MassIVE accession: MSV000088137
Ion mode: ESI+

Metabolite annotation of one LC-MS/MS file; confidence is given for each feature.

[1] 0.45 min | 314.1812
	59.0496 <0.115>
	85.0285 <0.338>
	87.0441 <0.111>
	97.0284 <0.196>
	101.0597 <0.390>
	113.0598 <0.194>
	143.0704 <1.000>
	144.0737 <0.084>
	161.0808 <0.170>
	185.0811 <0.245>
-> Best ion formula, uncertain: C12H28NO8+.
Assigned peaks: 59.0496: C3H7O+ | 85.0285: C4H5O2+ | 87.0441: C4H7O2+ | 97.0284: C5H5O2+ | 101.0597: C5H9O2+ | 113.0598: C6H9O2+ | 143.0704: C7H11O3+ | 161.0808: C7H13O4+ | 185.0811: C9H13O4+

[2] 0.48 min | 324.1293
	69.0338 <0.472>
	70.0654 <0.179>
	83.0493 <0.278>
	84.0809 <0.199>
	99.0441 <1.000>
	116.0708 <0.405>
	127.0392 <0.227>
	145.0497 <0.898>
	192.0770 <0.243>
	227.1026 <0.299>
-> The ion is C12H22NO9+.
Assigned peaks: 69.0338: C4H5O+ | 83.0493: C5H7O+ | 99.0441: C5H7O2+ | 127.0392: C6H7O3+ | 145.0497: C6H9O4+

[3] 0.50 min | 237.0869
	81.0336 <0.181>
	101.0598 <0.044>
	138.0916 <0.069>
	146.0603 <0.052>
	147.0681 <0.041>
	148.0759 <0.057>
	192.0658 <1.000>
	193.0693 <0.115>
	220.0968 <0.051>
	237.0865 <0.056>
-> The ion is C11H13N2O4+.
Assigned peaks: 81.0336: C5H5O+ | 101.0598: C5H9O2+ | 138.0916: C8H12NO+ loss of C3HNO3 | 146.0603: C9H8NO+ loss of C2H5NO3 | 148.0759: C9H10NO+ loss of C2H3NO3 | 192.0658: C10H10NO3+ loss of CH3NO | 237.0865: C11H13N2O4+ precursor

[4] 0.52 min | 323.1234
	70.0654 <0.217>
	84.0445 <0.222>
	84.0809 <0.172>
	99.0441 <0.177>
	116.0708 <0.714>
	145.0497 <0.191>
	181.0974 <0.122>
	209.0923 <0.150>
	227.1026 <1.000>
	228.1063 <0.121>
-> The ion is best explained as C15H19N2O6+.
Assigned peaks: 70.0654: C4H8N+ | 84.0445: C4H6NO+ | 84.0809: C5H10N+ | 99.0441: C5H7O2+ | 116.0708: C5H10NO2+ | 145.0497: C6H9O4+ | 181.0974: C9H13N2O2+ | 209.0923: C10H13N2O3+ | 227.1026: C10H15N2O4+ loss of C5H4O2

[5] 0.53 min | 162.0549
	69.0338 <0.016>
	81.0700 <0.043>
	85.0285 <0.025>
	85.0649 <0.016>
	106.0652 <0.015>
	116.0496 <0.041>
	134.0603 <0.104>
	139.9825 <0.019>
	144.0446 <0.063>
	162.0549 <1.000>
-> Ion C9H8NO2+, likely [M+H]+ of C9H7NO2; structure open.
Structure candidates for C9H7NO2 [M+H]+, most likely first: 4,6-Dihydroxyquinoline, O=c1cc[nH]c2ccc(O)cc12 18% | Quinoline-4,8-diol, Oc1ccnc2c(O)cccc12 13% | 2,8-Quinolinediol, O=c1ccc2cccc(O)c2[nH]1 8% | something else 61%
Assigned peaks: 69.0338: C4H5O+ loss of C5H3NO | 85.0285: C4H5O2+ loss of C5H3N | 106.0652: C7H8N+ loss of C2O2 | 116.0496: C8H6N+ loss of CH2O2 | 134.0603: C8H8NO+ loss of CO | 144.0446: C9H6NO+ loss of H2O | 162.0549: C9H8NO2+ precursor

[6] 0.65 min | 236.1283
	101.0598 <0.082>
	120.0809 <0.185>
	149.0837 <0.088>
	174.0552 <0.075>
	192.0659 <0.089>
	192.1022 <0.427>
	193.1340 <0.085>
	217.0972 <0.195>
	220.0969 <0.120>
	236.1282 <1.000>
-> Ion C13H18NO3+, likely [M+H]+ of C13H17NO3; structure open.
Assigned peaks: 101.0598: C5H9O2+ | 120.0809: C8H10N+ | 149.0837: C9H11NO+• | 174.0552: C10H8NO2+ loss of C3H10O | 192.0659: C10H10NO3+ loss of C3H8 | 192.1022: C11H14NO2+ loss of C2H4O | 220.0969: C12H14NO3+ loss of CH4 | 236.1282: C13H18NO3+ precursor

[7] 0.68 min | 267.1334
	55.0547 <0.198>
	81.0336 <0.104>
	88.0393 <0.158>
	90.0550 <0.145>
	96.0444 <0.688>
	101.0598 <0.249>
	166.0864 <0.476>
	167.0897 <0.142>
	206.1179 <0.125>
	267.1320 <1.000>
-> No annotation.

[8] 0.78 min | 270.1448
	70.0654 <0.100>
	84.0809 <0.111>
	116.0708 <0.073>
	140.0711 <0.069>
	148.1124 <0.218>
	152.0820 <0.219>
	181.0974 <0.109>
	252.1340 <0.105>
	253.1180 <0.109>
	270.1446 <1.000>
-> Best ion formula, uncertain: C12H20N3O4+.
Assigned peaks: 70.0654: C4H8N+ | 84.0809: C5H10N+ | 116.0708: C5H10NO2+ | 140.0711: C7H10NO2+ | 148.1124: C10H14N+ | 152.0820: C7H10N3O+ | 181.0974: C9H13N2O2+ loss of C3H7NO2 | 252.1340: C12H18N3O3+ loss of H2O | 253.1180: C12H17N2O4+ loss of NH3 | 270.1446: C12H20N3O4+ precursor

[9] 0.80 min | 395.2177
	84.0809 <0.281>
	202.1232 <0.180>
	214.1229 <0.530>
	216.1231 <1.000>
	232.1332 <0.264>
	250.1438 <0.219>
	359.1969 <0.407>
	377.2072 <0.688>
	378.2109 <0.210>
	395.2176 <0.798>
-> Ion C20H31N2O6+, likely [M+H]+ of C20H30N2O6; structure open.
Assigned peaks: 84.0809: C5H10N+ | 202.1232: C13H16NO+ | 214.1229: C14H16NO+ | 216.1231: C10H18NO4+ | 232.1332: C14H18NO2+ | 250.1438: C14H20NO3+ | 359.1969: C20H27N2O4+ loss of 2 H2O | 377.2072: C20H29N2O5+ loss of H2O | 395.2176: C20H31N2O6+ precursor

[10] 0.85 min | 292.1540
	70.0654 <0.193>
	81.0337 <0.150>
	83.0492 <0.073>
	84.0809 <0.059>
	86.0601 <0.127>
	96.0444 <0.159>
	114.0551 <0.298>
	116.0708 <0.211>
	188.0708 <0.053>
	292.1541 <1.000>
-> The ion is C16H22NO4+.
Assigned peaks: 70.0654: C4H8N+ | 81.0337: C5H5O+ | 83.0492: C5H7O+ | 84.0809: C5H10N+ | 86.0601: C4H8NO+ | 96.0444: C5H6NO+ | 114.0551: C5H8NO2+ | 116.0708: C5H10NO2+ | 188.0708: C11H10NO2+ | 292.1541: C16H22NO4+ precursor

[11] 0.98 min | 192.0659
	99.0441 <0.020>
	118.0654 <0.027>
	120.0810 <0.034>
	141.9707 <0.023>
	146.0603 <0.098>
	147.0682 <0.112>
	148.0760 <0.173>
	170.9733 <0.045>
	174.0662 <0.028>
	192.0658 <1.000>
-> The ion is C10H10NO3+.
Assigned peaks: 99.0441: C5H7O2+ loss of C5H3NO | 118.0654: C8H8N+ loss of C2H2O3 | 120.0810: C8H10N+ loss of C2O3 | 146.0603: C9H8NO+ loss of CH2O2 | 147.0682: C9H9NO+• | 148.0760: C9H10NO+ loss of CO2 | 192.0658: C10H10NO3+ precursor

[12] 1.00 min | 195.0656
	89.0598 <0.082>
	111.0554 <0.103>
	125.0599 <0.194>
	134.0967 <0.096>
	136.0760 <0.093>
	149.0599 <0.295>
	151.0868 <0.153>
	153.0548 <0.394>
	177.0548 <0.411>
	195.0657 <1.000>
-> Ion C10H11O4+, likely [M+H]+ of C10H10O4; structure open.
Assigned peaks: 125.0599: C7H9O2+ loss of C3H2O2 | 149.0599: C9H9O2+ loss of CH2O2 | 153.0548: C8H9O3+ loss of C2H2O | 177.0548: C10H9O3+ loss of H2O | 195.0657: C10H11O4+ precursor

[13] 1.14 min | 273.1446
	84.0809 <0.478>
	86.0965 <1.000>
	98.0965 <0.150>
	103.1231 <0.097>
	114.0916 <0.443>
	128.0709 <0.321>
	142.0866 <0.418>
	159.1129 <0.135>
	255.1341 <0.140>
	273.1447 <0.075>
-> Ion C12H21N2O5+, likely [M+H]+ of C12H20N2O5; structure open. Class: Carboxylic acids and derivatives.
Assigned peaks: 84.0809: C5H10N+ | 86.0965: C5H12N+ | 98.0965: C6H12N+ | 103.1231: C5H15N2+ | 114.0916: C6H12NO+ | 128.0709: C6H10NO2+ | 142.0866: C7H12NO2+ | 159.1129: C7H15N2O2+ | 255.1341: C12H19N2O4+ loss of H2O | 273.1447: C12H21N2O5+ precursor

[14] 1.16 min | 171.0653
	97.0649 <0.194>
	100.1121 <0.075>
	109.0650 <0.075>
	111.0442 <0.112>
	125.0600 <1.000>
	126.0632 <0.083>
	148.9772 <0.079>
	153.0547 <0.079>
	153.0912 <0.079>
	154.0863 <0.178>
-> Ion C8H11O4+, likely [M+H]+ of C8H10O4; structure open.
Assigned peaks: 97.0649: C6H9O+ loss of C2H2O3 | 109.0650: C7H9O+ loss of CH2O3 | 111.0442: C6H7O2+ loss of C2H4O2 | 125.0600: C7H9O2+ loss of CH2O2 | 153.0547: C8H9O3+ loss of H2O

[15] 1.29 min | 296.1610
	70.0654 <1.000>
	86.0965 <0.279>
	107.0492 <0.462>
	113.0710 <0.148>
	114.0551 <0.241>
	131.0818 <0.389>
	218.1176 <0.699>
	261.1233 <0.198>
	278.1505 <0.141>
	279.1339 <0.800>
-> The ion is C14H22N3O4+.
Assigned peaks: 70.0654: C4H8N+ | 86.0965: C5H12N+ | 107.0492: C7H7O+ | 113.0710: C5H9N2O+ | 114.0551: C5H8NO2+ | 131.0818: C5H11N2O2+ | 218.1176: C13H16NO2+ loss of CH6N2O2 | 261.1233: C14H17N2O3+ loss of H2O + NH3 | 278.1505: C14H20N3O3+ loss of H2O | 279.1339: C14H19N2O4+ loss of NH3

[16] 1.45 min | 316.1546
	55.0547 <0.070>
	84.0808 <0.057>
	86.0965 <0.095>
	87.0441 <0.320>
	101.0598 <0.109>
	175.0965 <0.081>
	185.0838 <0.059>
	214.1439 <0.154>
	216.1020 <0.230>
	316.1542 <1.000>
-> Best ion formula, uncertain: C18H22NO4+.
Assigned peaks: 55.0547: C4H7+ | 84.0808: C5H10N+ | 86.0965: C5H12N+ | 87.0441: C4H7O2+ | 101.0598: C5H9O2+ | 175.0965: C8H15O4+ | 185.0838: C12H11NO+• | 216.1020: C13H14NO2+ | 316.1542: C18H22NO4+ precursor

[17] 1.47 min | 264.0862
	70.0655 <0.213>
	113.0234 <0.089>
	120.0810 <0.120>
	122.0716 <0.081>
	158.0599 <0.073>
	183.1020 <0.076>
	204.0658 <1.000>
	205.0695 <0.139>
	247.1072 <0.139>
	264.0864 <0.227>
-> Ion C13H14NO5+, likely [M+H]+ of C13H13NO5; structure open.
Assigned peaks: 70.0655: C4H8N+ | 113.0234: C5H5O3+ | 120.0810: C8H10N+ | 158.0599: C10H8NO+ | 204.0658: C11H10NO3+ loss of C2H4O2 | 264.0864: C13H14NO5+ precursor

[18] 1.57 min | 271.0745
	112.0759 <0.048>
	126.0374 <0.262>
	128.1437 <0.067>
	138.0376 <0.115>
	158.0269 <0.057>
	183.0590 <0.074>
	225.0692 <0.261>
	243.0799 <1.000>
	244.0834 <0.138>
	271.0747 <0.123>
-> Best ion formula, uncertain: C11H15N2O4S+.
Assigned peaks: 112.0759: C6H10NO+ | 126.0374: C6H8NS+ | 138.0376: C7H8NS+ | 158.0269: C6H8NO2S+ | 183.0590: C8H11N2OS+ loss of C3H4O3 | 225.0692: C10H13N2O2S+ loss of CH2O2 | 243.0799: C10H15N2O3S+ loss of CO | 271.0747: C11H15N2O4S+ precursor

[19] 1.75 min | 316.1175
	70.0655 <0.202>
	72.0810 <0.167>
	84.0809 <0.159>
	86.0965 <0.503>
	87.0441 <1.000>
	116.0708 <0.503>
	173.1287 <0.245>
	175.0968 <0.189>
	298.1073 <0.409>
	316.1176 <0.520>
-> Best ion formula, uncertain: C17H18NO5+.
Assigned peaks: 70.0655: C4H8N+ | 72.0810: C4H10N+ | 84.0809: C5H10N+ | 86.0965: C5H12N+ | 87.0441: C4H7O2+ | 116.0708: C5H10NO2+ | 298.1073: C17H16NO4+ loss of H2O | 316.1176: C17H18NO5+ precursor

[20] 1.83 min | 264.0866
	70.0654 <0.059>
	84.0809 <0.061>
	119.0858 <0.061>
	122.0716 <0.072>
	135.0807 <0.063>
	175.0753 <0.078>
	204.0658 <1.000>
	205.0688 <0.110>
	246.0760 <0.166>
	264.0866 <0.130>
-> Ion C13H14NO5+, likely [M+H]+ of C13H13NO5; structure open.
Assigned peaks: 70.0654: C4H8N+ | 84.0809: C5H10N+ | 119.0858: C9H11+ | 135.0807: C9H11O+ | 175.0753: C11H11O2+ loss of C2H3NO3 | 204.0658: C11H10NO3+ loss of C2H4O2 | 246.0760: C13H12NO4+ loss of H2O | 264.0866: C13H14NO5+ precursor

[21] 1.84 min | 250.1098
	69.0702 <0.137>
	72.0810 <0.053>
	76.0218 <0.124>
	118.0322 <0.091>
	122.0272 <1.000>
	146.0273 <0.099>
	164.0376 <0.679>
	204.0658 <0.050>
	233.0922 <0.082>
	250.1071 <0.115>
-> Ion C10H20NO4S+, likely [M+H]+ of C10H19NO4S; structure open. Class: Carboxylic acids and derivatives.
Structure candidates for C10H19NO4S [M+H]+, most likely first: N-acetylfelinine*, CC(=O)NC(CSC(C)(C)CCO)C(=O)O 17% | CC(=O)NC(CSCCC(C)(C)O)C(=O)O 4% | something else 79%
Assigned peaks: 69.0702: C5H9+ | 72.0810: C4H10N+ | 76.0218: C2H6NS+ | 118.0322: C4H8NOS+ | 122.0272: C3H8NO2S+ | 146.0273: C5H8NO2S+ | 164.0376: C5H10NO3S+ loss of C5H10O

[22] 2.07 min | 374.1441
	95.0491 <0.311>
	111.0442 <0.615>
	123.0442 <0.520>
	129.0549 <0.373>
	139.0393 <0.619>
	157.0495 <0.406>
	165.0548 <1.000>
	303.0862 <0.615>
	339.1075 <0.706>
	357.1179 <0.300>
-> The ion is C16H24NO9+. Class: Organooxygen compounds.
Assigned peaks: 95.0491: C6H7O+ | 111.0442: C6H7O2+ | 123.0442: C7H7O2+ | 129.0549: C6H9O3+ | 139.0393: C7H7O3+ | 157.0495: C7H9O4+ | 165.0548: C9H9O3+ | 303.0862: C16H15O6+ loss of H9NO3 | 339.1075: C16H19O8+ loss of H2O + NH3 | 357.1179: C16H21O9+ loss of NH3

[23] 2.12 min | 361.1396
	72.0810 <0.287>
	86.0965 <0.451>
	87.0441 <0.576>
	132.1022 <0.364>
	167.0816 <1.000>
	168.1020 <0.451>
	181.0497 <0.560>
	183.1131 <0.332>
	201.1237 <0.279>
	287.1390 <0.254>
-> Best ion formula, uncertain: C18H21N2O6+.
Assigned peaks: 72.0810: C4H10N+ | 86.0965: C5H12N+ | 87.0441: C4H7O2+ | 132.1022: C6H14NO2+ | 167.0816: C8H11N2O2+ | 168.1020: C9H14NO2+ | 181.0497: C9H9O4+ | 183.1131: C9H15N2O2+ | 287.1390: C16H19N2O3+ loss of C2H2O3

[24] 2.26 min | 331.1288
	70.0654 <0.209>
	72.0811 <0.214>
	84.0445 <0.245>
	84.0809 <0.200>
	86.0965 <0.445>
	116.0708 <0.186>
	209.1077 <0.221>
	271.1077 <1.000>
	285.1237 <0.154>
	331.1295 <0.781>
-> Ion C17H19N2O5+, likely [M+H]+ of C17H18N2O5; structure open.
Assigned peaks: 70.0654: C4H8N+ | 72.0811: C4H10N+ | 84.0445: C4H6NO+ | 84.0809: C5H10N+ | 86.0965: C5H12N+ | 116.0708: C5H10NO2+ | 209.1077: C14H13N2+ | 271.1077: C15H15N2O3+ loss of C2H4O2 | 285.1237: C16H17N2O3+ loss of CH2O2 | 331.1295: C17H19N2O5+ precursor

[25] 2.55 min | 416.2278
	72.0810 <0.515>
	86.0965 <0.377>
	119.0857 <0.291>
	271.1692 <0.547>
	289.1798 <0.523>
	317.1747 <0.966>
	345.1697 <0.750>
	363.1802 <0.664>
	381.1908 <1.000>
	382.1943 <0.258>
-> The ion is C20H34NO8+.
Assigned peaks: 119.0857: C9H11+ | 271.1692: C18H23O2+ | 289.1798: C18H25O3+ | 317.1747: C19H25O4+ loss of CH9NO4 | 345.1697: C20H25O5+ loss of H9NO3 | 363.1802: C20H27O6+ loss of 2 H2O + NH3 | 381.1908: C20H29O7+ loss of H2O + NH3

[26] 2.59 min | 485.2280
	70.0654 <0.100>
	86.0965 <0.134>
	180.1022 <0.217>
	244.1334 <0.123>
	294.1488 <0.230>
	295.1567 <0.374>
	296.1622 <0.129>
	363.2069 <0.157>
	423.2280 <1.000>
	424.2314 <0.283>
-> Formula only (level 4): ion C26H33N2O7+; adduct uncertain.
Assigned peaks: 70.0654: C4H8N+ | 86.0965: C5H12N+ | 180.1022: C10H14NO2+ | 244.1334: C15H18NO2+ | 294.1488: C19H20NO2+ | 295.1567: C19H21NO2+• | 363.2069: C23H27N2O2+ | 423.2280: C25H31N2O4+ loss of CH2O3

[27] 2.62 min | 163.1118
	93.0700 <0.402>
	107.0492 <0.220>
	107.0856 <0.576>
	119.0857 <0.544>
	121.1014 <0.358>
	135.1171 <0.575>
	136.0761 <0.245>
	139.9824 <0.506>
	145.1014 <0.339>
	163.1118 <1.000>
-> Level 4: C11H15O+.
Assigned peaks: 93.0700: C7H9+ loss of C4H6O | 107.0492: C7H7O+ loss of C4H8 | 107.0856: C8H11+ loss of C3H4O | 119.0857: C9H11+ loss of C2H4O | 121.1014: C9H13+ loss of C2H2O | 135.1171: C10H15+ loss of CO | 145.1014: C11H13+ loss of H2O | 163.1118: C11H15O+ precursor

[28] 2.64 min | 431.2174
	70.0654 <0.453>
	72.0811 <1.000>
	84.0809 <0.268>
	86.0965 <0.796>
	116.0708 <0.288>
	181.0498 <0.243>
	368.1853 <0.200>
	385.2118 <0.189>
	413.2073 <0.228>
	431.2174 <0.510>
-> Ion C23H31N2O6+, likely [M+H]+ of C23H30N2O6; structure open.
Assigned peaks: 70.0654: C4H8N+ | 72.0811: C4H10N+ | 84.0809: C5H10N+ | 86.0965: C5H12N+ | 116.0708: C5H10NO2+ | 181.0498: C9H9O4+ | 368.1853: C22H26NO4+ loss of CH5NO2 | 385.2118: C22H29N2O4+ loss of CH2O2 | 413.2073: C23H29N2O5+ loss of H2O | 431.2174: C23H31N2O6+ precursor

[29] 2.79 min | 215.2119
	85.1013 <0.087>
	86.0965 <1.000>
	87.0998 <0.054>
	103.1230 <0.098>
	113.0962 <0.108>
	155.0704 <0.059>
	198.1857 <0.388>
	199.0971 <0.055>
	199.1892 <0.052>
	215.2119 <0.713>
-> Ion C12H27N2O+, likely [M+H]+ of C12H26N2O; structure open. Class: Carboximidic acids and derivatives.
Assigned peaks: 85.1013: C6H13+ | 86.0965: C5H12N+ | 103.1230: C5H15N2+ | 113.0962: C7H13O+ | 198.1857: C12H24NO+ loss of NH3 | 215.2119: C12H27N2O+ precursor

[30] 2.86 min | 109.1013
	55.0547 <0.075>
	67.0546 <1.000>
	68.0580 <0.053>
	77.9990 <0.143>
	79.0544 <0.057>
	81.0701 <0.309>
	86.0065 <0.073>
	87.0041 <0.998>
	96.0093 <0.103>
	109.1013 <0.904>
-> The ion is C8H13+.
Assigned peaks: 55.0547: C4H7+ loss of C4H6 | 67.0546: C5H7+ loss of C3H6 | 79.0544: C6H7+ loss of C2H6 | 81.0701: C6H9+ loss of C2H4 | 109.1013: C8H13+ precursor

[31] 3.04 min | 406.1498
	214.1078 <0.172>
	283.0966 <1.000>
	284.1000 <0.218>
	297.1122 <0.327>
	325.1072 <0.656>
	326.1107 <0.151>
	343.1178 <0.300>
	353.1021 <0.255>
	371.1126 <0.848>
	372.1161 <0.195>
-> Ion C20H24NO8+, likely [M+NH4]+ of C20H20O8; structure open.
Assigned peaks: 214.1078: C10H16NO4+ | 283.0966: C17H15O4+ | 297.1122: C18H17O4+ | 325.1072: C19H17O5+ loss of CH7NO3 | 343.1178: C19H19O6+ loss of CH5NO2 | 353.1021: C20H17O6+ loss of 2 H2O + NH3 | 371.1126: C20H19O7+ loss of H2O + NH3

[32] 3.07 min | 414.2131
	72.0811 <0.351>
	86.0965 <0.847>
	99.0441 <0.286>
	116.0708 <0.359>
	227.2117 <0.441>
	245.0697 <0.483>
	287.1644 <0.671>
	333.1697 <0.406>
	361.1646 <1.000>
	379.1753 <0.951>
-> The ion is C20H32NO8+.
Assigned peaks: 99.0441: C5H7O2+ | 287.1644: C18H23O3+ | 333.1697: C19H25O5+ loss of CH7NO3 | 361.1646: C20H25O6+ loss of 2 H2O + NH3 | 379.1753: C20H27O7+ loss of H2O + NH3

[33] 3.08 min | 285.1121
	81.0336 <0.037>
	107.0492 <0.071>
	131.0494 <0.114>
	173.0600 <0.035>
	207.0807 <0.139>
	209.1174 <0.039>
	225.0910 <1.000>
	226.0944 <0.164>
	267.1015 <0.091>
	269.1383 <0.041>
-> Ion C17H17O4+, likely [M+H]+ of C17H16O4; structure open.
Assigned peaks: 107.0492: C7H7O+ | 131.0494: C9H7O+ | 207.0807: C15H11O+ loss of C2H6O3 | 225.0910: C15H13O2+ loss of C2H4O2 | 267.1015: C17H15O3+ loss of H2O

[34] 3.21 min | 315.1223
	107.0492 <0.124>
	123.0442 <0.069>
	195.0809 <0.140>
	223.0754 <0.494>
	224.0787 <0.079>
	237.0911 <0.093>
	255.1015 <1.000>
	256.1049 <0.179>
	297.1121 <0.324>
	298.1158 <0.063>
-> Ion C18H19O5+, likely [M+H]+ of C18H18O5; structure open.
Assigned peaks: 107.0492: C7H7O+ | 123.0442: C7H7O2+ | 195.0809: C14H11O+ | 223.0754: C15H11O2+ loss of C3H8O3 | 237.0911: C16H13O2+ loss of C2H6O3 | 255.1015: C16H15O3+ loss of C2H4O2 | 297.1121: C18H17O4+ loss of H2O

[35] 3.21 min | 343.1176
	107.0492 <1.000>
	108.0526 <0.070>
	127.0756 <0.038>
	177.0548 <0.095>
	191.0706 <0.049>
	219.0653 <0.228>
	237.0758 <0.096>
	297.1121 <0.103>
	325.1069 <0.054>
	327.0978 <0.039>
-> The ion is C19H19O6+.
Assigned peaks: 107.0492: C7H7O+ | 177.0548: C10H9O3+ | 191.0706: C11H11O3+ | 219.0653: C12H11O4+ | 237.0758: C12H13O5+ | 297.1121: C18H17O4+ loss of CH2O2 | 325.1069: C19H17O5+ loss of H2O

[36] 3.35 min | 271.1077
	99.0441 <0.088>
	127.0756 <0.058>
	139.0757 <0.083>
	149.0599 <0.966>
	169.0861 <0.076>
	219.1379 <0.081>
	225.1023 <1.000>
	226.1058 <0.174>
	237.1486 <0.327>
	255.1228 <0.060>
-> Ion C15H15N2O3+, likely [M+H]+ of C15H14N2O3; structure open.
Assigned peaks: 99.0441: C5H7O2+ | 127.0756: C7H11O2+ | 139.0757: C8H11O2+ | 149.0599: C9H9O2+ | 225.1023: C14H13N2O+ loss of CH2O2

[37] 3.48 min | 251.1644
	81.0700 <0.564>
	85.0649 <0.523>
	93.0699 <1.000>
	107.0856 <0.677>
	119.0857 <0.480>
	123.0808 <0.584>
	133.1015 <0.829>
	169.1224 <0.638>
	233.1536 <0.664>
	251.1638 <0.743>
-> Level 3: related to the [M+H]+ ion of 1-methyl-4-(6-methylhept-5-en-2-yl)-2,3-dioxabicyclo[2.2.2]oct-5-ene, CC(C)=CCCC(C)C12C=CC(C)(CC1)OO2, with +O -H2 (+13.9793 Da). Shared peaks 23, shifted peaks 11. That gives C15H22O3 ([M+H]+). The scaffold is a hypothesis.
Assigned peaks: 81.0700: C6H9+ | 85.0649: C5H9O+ | 93.0699: C7H9+ | 107.0856: C8H11+ | 119.0857: C9H11+ | 123.0808: C8H11O+ | 133.1015: C10H13+ | 233.1536: C15H21O2+ loss of H2O | 251.1638: C15H23O3+ precursor

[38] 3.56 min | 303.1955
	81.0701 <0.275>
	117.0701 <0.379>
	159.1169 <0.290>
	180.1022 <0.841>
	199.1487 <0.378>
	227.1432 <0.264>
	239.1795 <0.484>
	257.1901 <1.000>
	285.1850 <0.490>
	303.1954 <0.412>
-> The ion is C19H27O3+.
Assigned peaks: 81.0701: C6H9+ | 117.0701: C9H9+ | 159.1169: C12H15+ | 199.1487: C15H19+ | 227.1432: C16H19O+ loss of C3H8O2 | 239.1795: C18H23+ loss of CH2O2 + H2O | 257.1901: C18H25O+ loss of CH2O2 | 285.1850: C19H25O2+ loss of H2O | 303.1954: C19H27O3+ precursor
